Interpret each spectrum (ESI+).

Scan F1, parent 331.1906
331.191 24 precursor
313.180 100 C20H25O3+ loss of H2O
295.169 13 C20H23O2+ loss of 2 H2O
285.185 42 C19H25O2+ loss of CH2O2
285.148 12
267.175 15 C19H23O+ loss of CH2O2 + H2O
267.138 9 C18H19O2+ loss of C2H8O2
239.142 9
225.128 8 C16H17O+
219.018 12
211.149 8 C16H19+
199.147 19
197.133 13 C15H17+
183.117 13 C14H15+
171.117 12 C13H15+
169.102 8 C13H13+
157.101 23 C12H13+
145.101 9 C11H13+
135.117 8 C10H15+
121.101 9 C9H13+
119.086 12 C9H11+
107.086 20 C8H11+
Interpretation: The ion is C20H27O4+. Elutes at 387 s.

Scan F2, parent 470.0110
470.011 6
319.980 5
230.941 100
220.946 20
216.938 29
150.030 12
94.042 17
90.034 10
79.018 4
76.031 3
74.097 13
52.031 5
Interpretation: Putatively Iodonitrotetrazolium (C19H13IN5O2, [M]+): O=[N+]([O-])c1ccc(-[n+]2nc(-c3ccccc3)nn2-c2ccc(I)cc2)cc1. (Azoles). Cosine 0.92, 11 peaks. Elutes at 391 s.

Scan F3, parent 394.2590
303.322 2
219.888 3
219.863 5
74.097 100 C4H12N+
57.071 11 C4H9+
Interpretation: The ion is C22H36NO5+. Elutes at 401 s.

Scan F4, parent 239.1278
221.154 5
211.113 6
207.138 4
189.126 6
179.106 10
169.101 4
163.075 60 C10H11O2+ loss of C3H8O2
161.133 7 C12H17+ loss of CH2O4
161.096 6 C11H13O+ loss of C2H6O3
137.096 4 C9H13O+
133.101 10 C10H13+
123.081 6 C8H11O+
119.085 9 C9H11+
109.101 5 C8H13+
105.069 5 C8H9+
105.034 100 C7H5O+
95.086 4 C7H11+
93.070 4 C7H9+
91.055 4 C7H7+
81.070 4 C6H9+
67.055 5 C5H7+
59.050 23 C3H7O+
Interpretation: C13H19O4+; most likely C13H18O4 as [M+H]+. No structure assigned. Likely class: Benzene and substituted derivatives. Elutes at 393 s.

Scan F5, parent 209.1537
209.153 100 precursor
194.109 8
191.107 7
191.070 5
186.906 6
167.106 6
163.112 9 C11H15O+ loss of C2H6O
153.091 30 C9H13O2+ loss of C4H8
149.132 9
149.096 10 C10H13O+ loss of C3H8O
145.102 6 C11H13+ loss of C2H8O2
135.116 5 C10H15+ loss of C3H6O2
135.081 6 C9H11O+ loss of C4H10O
125.096 7 C8H13O+ loss of C5H8O
121.101 9 C9H13+ loss of C4H8O2
107.086 14 C8H11+
95.086 7 C7H11+
93.070 12 C7H9+
81.071 6 C6H9+
71.050 5 C4H7O+
69.071 5 C5H9+
57.070 17 C4H9+
Interpretation: The ion is C13H21O2+. Elutes at 400 s.

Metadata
Source given for the study: environmental samples
Acquired on: Q Exactive
Preparation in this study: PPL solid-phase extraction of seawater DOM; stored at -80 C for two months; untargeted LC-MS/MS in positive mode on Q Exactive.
Method: LC-MS/MS positive mode, Q Exactive
Material: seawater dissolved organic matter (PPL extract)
Setting: shipboard incubation experiment
Dataset: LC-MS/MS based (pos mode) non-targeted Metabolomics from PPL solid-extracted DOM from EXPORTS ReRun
